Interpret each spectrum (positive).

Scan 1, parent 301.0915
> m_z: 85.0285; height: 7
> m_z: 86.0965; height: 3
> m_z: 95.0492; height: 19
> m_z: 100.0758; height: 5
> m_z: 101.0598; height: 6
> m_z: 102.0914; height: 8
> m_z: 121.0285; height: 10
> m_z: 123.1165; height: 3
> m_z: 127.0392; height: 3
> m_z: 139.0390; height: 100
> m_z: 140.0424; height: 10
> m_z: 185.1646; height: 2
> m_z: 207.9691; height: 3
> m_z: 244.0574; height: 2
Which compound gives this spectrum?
Fragments: 139.0390 C7H7O3+, 127.0392 C6H7O3+, 121.0285 C7H5O2+, 95.0492 C6H7O+, 85.0285 C4H5O2+. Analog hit: 2-(3-hydroxy-5-methoxyphenoxy)-6-(hydroxymethyl)oxane-3,4,5-triol | COc1cc(O)cc(OC2OC(CO)C(O)C(O)C2O)c1 | [M+H]+ | delta -2.0157 | -H2. Formula C13H16O8, [M+H]+. Treat the relationship as a lead only. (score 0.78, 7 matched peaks). Retention time: 0.7 min.

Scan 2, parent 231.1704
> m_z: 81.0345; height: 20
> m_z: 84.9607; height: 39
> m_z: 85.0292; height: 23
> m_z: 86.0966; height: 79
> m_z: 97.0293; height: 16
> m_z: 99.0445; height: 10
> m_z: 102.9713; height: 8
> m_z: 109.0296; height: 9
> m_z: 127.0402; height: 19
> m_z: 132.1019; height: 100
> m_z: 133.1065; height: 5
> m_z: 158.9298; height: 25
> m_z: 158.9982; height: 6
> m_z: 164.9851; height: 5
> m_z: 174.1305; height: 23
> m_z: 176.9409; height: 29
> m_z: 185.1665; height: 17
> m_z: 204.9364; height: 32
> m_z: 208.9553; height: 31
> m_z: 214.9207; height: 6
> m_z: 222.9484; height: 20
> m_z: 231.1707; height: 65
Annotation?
Main product ions: 132.1019 C6H14NO2+, 86.0966 C5H12N+. C11H23N2O3+; most likely C11H22N2O3 as [M+H]+. No structure assigned. Confidence 0.95. Retention time: 1.1 min.

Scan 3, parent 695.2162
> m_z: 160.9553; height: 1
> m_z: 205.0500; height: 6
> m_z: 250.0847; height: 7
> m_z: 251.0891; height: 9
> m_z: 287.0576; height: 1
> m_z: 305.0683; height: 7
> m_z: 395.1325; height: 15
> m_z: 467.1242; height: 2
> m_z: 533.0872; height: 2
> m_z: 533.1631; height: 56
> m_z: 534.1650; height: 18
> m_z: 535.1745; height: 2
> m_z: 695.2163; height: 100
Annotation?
C30H40NaO17+; most likely C30H40O17 as [M+Na]+. No structure assigned. Confidence 0.97. Retention time: 1.7 min.

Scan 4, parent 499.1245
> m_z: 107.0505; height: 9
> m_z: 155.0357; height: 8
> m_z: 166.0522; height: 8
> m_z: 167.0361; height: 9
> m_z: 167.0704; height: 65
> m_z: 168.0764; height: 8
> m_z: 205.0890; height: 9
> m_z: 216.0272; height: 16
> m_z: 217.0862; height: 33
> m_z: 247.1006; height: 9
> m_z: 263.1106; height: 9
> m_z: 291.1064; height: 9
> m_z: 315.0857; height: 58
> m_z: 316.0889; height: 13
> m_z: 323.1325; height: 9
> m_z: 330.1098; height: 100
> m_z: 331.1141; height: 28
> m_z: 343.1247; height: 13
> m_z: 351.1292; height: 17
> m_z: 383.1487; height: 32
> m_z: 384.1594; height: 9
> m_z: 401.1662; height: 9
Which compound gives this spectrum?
Not annotated. Retention time: 2.2 min.

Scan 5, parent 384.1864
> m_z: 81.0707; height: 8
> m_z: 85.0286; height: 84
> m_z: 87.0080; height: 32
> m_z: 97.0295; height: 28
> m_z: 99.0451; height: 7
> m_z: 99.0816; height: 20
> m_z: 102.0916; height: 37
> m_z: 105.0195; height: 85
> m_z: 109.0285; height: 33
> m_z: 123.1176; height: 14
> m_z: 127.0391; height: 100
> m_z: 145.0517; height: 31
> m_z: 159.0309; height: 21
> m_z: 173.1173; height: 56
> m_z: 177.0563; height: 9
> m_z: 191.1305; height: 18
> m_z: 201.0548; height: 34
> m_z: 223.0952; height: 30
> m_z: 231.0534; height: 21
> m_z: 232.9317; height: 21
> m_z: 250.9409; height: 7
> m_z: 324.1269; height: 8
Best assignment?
Main product ions: 201.0548 C12H9O3+, 173.1173 C9H17O3+, 127.0391 C6H7O3+, 109.0285 C6H5O2+, 87.0080 C3H3O3+, 85.0286 C4H5O2+. The ion is C15H30NO10+. Confidence 1.00. Retention time: 2.5 min.

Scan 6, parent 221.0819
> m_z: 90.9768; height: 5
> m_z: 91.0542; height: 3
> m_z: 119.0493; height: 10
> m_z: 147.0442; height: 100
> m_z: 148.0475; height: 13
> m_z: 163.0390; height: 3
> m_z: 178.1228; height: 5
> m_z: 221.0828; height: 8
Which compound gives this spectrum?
Fragments: 147.0442 C9H7O2+, 119.0493 C8H7O+. The ion is C12H13O4+. Confidence 1.00. Retention time: 2.7 min.

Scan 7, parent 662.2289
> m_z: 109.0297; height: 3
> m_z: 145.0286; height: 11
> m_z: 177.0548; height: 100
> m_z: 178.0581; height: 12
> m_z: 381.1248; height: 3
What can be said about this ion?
C28H40NO17+; most likely C28H36O17 as [M+NH4]+. No structure assigned. Class: Carboxylic acids and derivatives. Confidence 1.00. Retention time: 2.8 min.

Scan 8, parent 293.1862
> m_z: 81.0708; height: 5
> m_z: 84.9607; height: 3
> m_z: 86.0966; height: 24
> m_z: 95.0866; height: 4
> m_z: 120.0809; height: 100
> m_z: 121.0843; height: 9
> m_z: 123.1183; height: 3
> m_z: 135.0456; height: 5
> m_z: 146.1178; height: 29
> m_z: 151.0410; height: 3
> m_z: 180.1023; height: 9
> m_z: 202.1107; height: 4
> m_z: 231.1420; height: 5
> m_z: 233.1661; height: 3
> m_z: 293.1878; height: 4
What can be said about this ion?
C16H25N2O3+; most likely C16H24N2O3 as [M+H]+. No structure assigned. Confidence 0.97. Retention time: 2.8 min.
Possible structures for C16H24N2O3 [M+H]+ (probability): COC(=O)C(CC(C)C)NC(=O)C(N)Cc1ccccc1, p=0.46; COC(=O)C(Cc1ccccc1)NC(=O)C(N)CC(C)C, p=0.07; CCC(C)C(NC(=O)C(N)Cc1ccccc1)C(=O)OC (in silico), p=0.03; none of these, p=0.44

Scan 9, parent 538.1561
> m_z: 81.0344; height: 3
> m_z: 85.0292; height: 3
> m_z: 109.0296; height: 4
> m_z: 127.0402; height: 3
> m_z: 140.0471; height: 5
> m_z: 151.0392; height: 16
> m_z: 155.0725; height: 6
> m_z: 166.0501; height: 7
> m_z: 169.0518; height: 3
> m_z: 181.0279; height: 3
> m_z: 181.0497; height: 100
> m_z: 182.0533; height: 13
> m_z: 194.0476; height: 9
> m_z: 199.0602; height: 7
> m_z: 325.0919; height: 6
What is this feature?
Fragments: 199.0602 C9H11O5+, 181.0497 C9H9O4+, 166.0501 C8H8NO3+, 151.0392 C8H7O3+. The ion is C24H28NO13+. Confidence 0.92. Retention time: 2.9 min.

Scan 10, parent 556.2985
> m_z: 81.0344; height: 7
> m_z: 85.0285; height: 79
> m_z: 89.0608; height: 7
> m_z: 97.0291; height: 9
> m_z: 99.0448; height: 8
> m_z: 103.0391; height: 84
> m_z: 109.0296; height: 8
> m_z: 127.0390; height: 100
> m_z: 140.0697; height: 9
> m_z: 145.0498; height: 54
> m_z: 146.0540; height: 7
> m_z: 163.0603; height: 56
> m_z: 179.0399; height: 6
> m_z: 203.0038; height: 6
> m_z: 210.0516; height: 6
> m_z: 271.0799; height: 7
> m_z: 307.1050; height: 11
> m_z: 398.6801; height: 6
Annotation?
Peaks explained: 163.0603 C6H11O5+, 145.0498 C6H9O4+, 127.0390 C6H7O3+, 103.0391 C4H7O3+, 97.0291 C5H5O2+, 85.0285 C4H5O2+. C24H46NO13+; most likely C24H42O13 as [M+NH4]+. No structure assigned. Confidence 0.96. Retention time: 3.4 min.

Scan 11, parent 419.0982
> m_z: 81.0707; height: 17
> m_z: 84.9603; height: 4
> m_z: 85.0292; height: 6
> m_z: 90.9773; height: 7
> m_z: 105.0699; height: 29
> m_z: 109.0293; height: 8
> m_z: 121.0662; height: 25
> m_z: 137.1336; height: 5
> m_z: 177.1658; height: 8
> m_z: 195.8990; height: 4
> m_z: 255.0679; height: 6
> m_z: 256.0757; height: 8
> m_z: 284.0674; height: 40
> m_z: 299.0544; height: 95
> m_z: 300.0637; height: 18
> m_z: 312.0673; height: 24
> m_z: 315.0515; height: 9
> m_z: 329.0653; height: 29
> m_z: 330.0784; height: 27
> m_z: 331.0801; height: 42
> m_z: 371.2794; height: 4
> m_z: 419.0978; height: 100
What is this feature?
Main product ions: 331.0801 C17H15O7+, 299.0544 C16H11O6+. The ion is C20H19O10+. Confidence 0.95. Retention time: 3.4 min.

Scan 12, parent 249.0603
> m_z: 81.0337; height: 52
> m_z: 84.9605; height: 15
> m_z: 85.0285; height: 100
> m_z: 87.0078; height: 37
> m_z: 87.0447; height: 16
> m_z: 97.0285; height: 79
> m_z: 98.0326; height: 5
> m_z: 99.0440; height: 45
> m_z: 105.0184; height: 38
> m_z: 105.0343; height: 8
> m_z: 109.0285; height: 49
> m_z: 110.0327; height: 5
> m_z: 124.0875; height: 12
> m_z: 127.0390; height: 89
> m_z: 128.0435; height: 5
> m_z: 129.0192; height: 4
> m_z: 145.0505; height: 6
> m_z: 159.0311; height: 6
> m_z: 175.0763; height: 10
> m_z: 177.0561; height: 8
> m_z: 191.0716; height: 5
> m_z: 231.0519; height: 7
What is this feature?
The ion is C9H13O8+. Confidence 0.97. Retention time: 3.4 min.
Possible structures (probability): O=C(O)CC(=O)OCC1OC(O)C(O)C(O)C1O as [M+H-H2O]+, p=0.16; O=C1CC(=O)OC2C(O)C(O)OC(CO1)C2O as [M+H]+, p=0.03; none of these, p=0.81

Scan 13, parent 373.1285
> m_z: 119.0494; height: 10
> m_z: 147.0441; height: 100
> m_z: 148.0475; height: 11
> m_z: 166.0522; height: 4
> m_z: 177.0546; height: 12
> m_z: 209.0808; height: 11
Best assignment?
Peaks explained: 177.0546 C10H9O3+, 147.0441 C9H7O2+. C20H21O7+; most likely C20H20O7 as [M+H]+. No structure assigned. Confidence 0.90. Retention time: 3.9 min.

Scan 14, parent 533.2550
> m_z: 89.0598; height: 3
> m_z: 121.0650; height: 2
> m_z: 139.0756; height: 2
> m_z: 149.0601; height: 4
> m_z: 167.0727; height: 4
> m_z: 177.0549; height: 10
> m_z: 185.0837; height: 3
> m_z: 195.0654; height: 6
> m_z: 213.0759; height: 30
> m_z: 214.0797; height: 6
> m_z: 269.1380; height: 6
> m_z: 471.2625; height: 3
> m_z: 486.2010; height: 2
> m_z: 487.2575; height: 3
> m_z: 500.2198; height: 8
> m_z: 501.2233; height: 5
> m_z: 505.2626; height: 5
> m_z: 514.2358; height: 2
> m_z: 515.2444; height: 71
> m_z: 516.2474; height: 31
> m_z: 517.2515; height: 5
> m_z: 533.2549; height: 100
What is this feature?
No annotation. Retention time: 5.8 min.

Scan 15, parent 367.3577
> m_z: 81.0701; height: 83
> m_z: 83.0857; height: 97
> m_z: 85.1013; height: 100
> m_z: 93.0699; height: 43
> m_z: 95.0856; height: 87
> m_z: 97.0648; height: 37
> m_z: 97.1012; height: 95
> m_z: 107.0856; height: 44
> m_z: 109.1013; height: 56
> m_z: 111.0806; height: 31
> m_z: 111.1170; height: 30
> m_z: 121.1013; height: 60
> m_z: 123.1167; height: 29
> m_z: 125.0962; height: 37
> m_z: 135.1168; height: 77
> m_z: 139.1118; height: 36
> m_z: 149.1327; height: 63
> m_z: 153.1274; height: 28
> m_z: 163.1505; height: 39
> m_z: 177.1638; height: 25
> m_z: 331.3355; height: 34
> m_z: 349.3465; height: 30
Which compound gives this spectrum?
The ion is C24H47O2+. Confidence 0.99. Retention time: 6.1 min.

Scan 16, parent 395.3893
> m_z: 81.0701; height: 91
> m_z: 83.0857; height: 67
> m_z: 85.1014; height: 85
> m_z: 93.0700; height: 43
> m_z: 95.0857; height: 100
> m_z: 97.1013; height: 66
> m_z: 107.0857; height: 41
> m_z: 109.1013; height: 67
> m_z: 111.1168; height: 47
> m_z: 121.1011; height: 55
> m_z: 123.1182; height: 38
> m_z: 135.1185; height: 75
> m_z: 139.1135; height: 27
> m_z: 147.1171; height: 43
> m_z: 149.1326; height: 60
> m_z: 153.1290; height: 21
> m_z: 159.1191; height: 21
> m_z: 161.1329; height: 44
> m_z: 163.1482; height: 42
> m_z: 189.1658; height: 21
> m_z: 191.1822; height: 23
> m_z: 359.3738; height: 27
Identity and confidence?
The ion is C26H51O2+. Confidence 0.93. Retention time: 6.4 min.

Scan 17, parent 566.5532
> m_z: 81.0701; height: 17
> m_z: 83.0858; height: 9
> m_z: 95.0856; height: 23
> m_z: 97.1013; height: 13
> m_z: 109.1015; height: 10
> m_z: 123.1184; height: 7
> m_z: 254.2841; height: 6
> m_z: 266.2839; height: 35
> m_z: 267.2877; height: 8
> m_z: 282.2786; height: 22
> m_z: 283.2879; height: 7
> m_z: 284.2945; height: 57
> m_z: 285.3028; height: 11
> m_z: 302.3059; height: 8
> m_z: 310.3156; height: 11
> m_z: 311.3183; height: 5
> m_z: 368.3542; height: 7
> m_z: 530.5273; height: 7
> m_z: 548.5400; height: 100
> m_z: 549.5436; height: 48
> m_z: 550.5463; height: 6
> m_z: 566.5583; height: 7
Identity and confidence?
C36H72NO3+; most likely C36H71NO3 as [M+H]+. No structure assigned. Confidence 0.94. Retention time: 6.4 min.

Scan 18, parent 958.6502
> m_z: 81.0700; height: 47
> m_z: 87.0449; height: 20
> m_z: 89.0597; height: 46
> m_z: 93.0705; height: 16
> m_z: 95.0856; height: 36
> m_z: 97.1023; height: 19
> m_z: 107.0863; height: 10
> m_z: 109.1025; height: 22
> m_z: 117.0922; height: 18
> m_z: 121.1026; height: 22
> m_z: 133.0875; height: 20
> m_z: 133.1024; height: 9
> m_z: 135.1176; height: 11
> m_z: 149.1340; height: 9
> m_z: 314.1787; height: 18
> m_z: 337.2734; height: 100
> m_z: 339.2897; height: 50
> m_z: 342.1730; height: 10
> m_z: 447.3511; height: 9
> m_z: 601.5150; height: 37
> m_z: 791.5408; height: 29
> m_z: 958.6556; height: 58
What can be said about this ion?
Level 4: C51H92NO15+. Retention time: 7.0 min.

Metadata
Sample origin: Zea mays
Acquired on: Q-Exactive
Preparation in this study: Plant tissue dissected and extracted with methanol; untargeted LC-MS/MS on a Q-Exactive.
Material: corn plant tissue
Extract: methanol
Treatment: untreated control
Study: Corn-Bacillus Interaction V
